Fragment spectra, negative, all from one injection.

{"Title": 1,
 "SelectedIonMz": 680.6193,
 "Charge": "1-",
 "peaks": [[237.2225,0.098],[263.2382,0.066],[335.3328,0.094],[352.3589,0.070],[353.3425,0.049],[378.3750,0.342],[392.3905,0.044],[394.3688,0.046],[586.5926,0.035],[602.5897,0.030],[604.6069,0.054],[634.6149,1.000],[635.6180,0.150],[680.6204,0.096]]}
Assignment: Ion formula C42H82NO5-; adduct and structure open. Class: Sphingolipids. Elutes at 9.5 min. CE 28.
Annotated peaks: 680.6204 precursor; 634.6149 C41H80NO3-; 604.6069 C40H78NO2-; 394.3688 C25H48NO2-; 392.3905 C26H50NO-; 378.3750 C25H48NO-; 353.3425 C23H45O2-; 352.3589 C23H46NO-; 335.3328 C23H43O-; 263.2382 C18H31O-; 237.2225 C16H29O-

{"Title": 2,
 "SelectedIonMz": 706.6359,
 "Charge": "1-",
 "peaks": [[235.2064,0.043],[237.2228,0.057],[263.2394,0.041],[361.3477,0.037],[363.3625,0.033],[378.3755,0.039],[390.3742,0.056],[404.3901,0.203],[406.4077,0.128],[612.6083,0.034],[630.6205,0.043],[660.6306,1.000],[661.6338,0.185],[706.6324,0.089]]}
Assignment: Ion formula C44H84NO5-; adduct and structure open. Elutes at 9.5 min. CE 28.
Annotated peaks: 706.6324 precursor; 660.6306 C43H82NO3-; 630.6205 C42H80NO2-; 406.4077 C27H52NO-; 404.3901 C27H50NO-; 390.3742 C26H48NO-; 263.2394 C18H31O-; 237.2228 C16H29O-; 235.2064 C16H27O-

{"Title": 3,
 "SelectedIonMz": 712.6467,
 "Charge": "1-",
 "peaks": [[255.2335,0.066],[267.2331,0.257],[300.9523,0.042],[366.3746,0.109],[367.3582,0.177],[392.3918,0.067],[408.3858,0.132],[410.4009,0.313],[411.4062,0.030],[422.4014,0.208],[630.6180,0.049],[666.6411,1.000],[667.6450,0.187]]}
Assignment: Ion formula C43H86NO6-; adduct and structure open. Elutes at 9.5 min. CE 28.
Annotated peaks: 666.6411 C42H84NO4-; 630.6180 C42H80NO2-; 422.4014 C27H52NO2-; 410.4009 C26H52NO2-; 408.3858 C26H50NO2-; 392.3918 C26H50NO-; 367.3582 C24H47O2-; 366.3746 C24H48NO-; 267.2331 C17H31O2-; 255.2335 C16H31O2-

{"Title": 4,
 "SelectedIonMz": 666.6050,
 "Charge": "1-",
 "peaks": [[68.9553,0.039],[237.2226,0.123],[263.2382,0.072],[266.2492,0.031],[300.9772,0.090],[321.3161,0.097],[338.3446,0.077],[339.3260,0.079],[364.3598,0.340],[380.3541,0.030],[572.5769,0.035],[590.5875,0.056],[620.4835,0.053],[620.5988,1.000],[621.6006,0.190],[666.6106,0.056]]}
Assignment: Ion formula C41H80NO5-; adduct and structure open. Elutes at 9.5 min. CE 28.
Annotated peaks: 666.6106 precursor; 620.5988 C40H78NO3-; 590.5875 C39H76NO2-; 364.3598 C24H46NO-; 338.3446 C22H44NO-; 321.3161 C22H41O-; 263.2382 C18H31O-; 237.2226 C16H29O-

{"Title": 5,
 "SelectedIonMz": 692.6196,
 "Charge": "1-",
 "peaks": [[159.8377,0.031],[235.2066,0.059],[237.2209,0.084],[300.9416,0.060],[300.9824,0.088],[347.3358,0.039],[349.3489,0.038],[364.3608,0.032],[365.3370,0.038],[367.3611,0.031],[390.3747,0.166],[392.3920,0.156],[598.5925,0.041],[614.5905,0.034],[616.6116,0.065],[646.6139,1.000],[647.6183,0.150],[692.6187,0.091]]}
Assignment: Ion formula C43H82NO5-; adduct and structure open. Elutes at 9.5 min. CE 28.
Annotated peaks: 692.6187 precursor; 646.6139 C42H80NO3-; 598.5925 C41H76NO-; 390.3747 C26H48NO-; 235.2066 C16H27O-

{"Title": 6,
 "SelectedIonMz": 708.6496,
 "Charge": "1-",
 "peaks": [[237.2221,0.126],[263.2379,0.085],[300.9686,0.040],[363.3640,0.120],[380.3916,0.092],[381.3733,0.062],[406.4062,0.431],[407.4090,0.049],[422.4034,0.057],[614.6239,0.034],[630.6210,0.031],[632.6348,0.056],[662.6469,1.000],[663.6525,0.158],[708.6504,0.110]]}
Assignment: Ion formula C44H86NO5-; adduct and structure open. Elutes at 9.6 min. CE 28.
Annotated peaks: 708.6504 precursor; 662.6469 C43H84NO3-; 632.6348 C42H82NO2-; 406.4062 C27H52NO-; 381.3733 C25H49O2-; 380.3916 C25H50NO-; 363.3640 C25H47O-; 263.2379 C18H31O-; 237.2221 C16H29O-

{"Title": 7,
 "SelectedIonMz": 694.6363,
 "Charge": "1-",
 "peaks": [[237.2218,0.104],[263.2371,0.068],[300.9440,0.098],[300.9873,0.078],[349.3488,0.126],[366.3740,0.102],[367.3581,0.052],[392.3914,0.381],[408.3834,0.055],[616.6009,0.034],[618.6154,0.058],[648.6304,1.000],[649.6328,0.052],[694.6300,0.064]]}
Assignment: Ion formula C43H84NO5-; adduct and structure open. Class: Sphingolipids. Elutes at 9.6 min. CE 28.
Annotated peaks: 694.6300 precursor; 648.6304 C42H82NO3-; 392.3914 C26H50NO-; 367.3581 C24H47O2-; 366.3740 C24H48NO-; 349.3488 C24H45O-; 237.2218 C16H29O-

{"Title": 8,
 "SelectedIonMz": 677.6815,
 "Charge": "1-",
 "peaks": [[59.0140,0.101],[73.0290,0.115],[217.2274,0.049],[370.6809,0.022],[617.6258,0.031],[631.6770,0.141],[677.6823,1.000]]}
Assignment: Best ion formula, uncertain: C45H89O3-. Elutes at 9.7 min. CE 28.
Annotated peaks: 677.6823 precursor; 631.6770 C44H87O-; 617.6258 C42H81O2-; 73.0290 C3H5O2-; 59.0140 C2H3O2-

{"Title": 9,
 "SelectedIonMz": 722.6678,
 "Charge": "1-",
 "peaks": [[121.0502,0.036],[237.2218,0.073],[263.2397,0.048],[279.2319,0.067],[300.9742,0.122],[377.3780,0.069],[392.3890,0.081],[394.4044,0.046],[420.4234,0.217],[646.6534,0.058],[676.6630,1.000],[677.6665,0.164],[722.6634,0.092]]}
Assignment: Ion formula C45H88NO5-; adduct and structure open. Elutes at 9.7 min. CE 28.
Annotated peaks: 722.6634 precursor; 676.6630 C44H86NO3-; 646.6534 C43H84NO2-; 420.4234 C28H54NO-; 394.4044 C26H52NO-; 392.3890 C26H50NO-; 377.3780 C26H49O-; 237.2218 C16H29O-

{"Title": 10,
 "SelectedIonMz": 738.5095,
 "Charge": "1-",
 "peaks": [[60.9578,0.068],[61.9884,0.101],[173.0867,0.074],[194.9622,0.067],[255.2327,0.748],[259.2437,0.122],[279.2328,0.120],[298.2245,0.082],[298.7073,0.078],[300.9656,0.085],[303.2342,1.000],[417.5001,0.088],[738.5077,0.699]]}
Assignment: Ion formula C41H73NO8P-; adduct and structure open. Class: Glycerophospholipids. Elutes at 10.9 min. CE 28.
Annotated peaks: 738.5077 precursor; 303.2342 C20H31O2-; 279.2328 C18H31O2-; 259.2437 C19H31-; 255.2327 C16H31O2-

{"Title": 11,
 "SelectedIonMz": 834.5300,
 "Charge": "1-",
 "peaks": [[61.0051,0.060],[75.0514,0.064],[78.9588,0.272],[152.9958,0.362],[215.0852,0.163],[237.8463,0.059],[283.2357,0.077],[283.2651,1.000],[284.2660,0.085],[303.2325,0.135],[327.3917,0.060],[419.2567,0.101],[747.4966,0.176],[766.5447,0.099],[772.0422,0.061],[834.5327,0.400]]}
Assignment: Ion formula C46H77NO10P-; adduct and structure open. Elutes at 11.8 min. CE 28.
Annotated peaks: 834.5327 precursor; 747.4966 C43H72O8P-; 419.2567 C21H40O6P-; 303.2325 C20H31O2-; 283.2651 C18H35O2-; 215.0852 C10H16O3P-; 152.9958 C3H6O5P-; 78.9588 O3P-

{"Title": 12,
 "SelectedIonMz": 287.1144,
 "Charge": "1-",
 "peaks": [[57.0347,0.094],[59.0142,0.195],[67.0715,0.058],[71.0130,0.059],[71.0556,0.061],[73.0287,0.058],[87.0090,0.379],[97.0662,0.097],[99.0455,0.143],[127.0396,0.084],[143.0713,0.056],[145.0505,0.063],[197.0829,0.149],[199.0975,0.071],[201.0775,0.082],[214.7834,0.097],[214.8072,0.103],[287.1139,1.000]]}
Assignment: Best ion formula, uncertain: C13H19O7-. Elutes at 12.3 min. CE 28.
Annotated peaks: 287.1139 precursor; 201.0775 C9H13O5-; 199.0975 C10H15O4-; 197.0829 C10H13O4-; 145.0505 C6H9O4-; 143.0713 C7H11O3-; 127.0396 C6H7O3-; 99.0455 C5H7O2-; 97.0662 C6H9O-; 87.0090 C3H3O3-; 73.0287 C3H5O2-; 71.0130 C3H3O2-; 59.0142 C2H3O2-; 57.0347 C3H5O-

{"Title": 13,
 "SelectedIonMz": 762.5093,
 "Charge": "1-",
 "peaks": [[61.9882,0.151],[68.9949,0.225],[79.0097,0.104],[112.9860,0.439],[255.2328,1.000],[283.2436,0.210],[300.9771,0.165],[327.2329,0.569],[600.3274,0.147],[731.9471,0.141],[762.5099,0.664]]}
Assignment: Ion formula C43H73NO8P-; adduct and structure open. Elutes at 14.3 min. CE 28.
Annotated peaks: 762.5099 precursor; 327.2329 C22H31O2-; 283.2436 C21H31-; 255.2328 C16H31O2-

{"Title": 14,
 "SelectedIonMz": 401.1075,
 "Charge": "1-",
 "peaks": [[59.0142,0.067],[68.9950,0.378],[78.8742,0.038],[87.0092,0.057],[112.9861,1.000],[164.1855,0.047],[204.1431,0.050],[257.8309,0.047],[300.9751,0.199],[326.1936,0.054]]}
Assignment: Ion formula C15H20F3O9-; adduct and structure open. Another ion of the same compound would help confirm this. Elutes at 14.4 min. CE 28.
Annotated peaks: 112.9861 C2F3O2-; 87.0092 C3H3O3-; 68.9950 CF3-; 59.0142 C2H3O2-

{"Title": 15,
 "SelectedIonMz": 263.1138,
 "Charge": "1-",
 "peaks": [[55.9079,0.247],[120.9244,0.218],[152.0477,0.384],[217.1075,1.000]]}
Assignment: Ion formula C11H19O7-; adduct and structure open. Elutes at 14.8 min. CE 28.
Annotated peaks: 217.1075 C10H17O5-; 152.0477 C8H8O3-•

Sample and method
Organism or sample type: Mus musculus
Mass spectrometer: Thermo Q Exactive HF hybrid Orbitrap
Run details: medium: standard chow diet; material: liver
Data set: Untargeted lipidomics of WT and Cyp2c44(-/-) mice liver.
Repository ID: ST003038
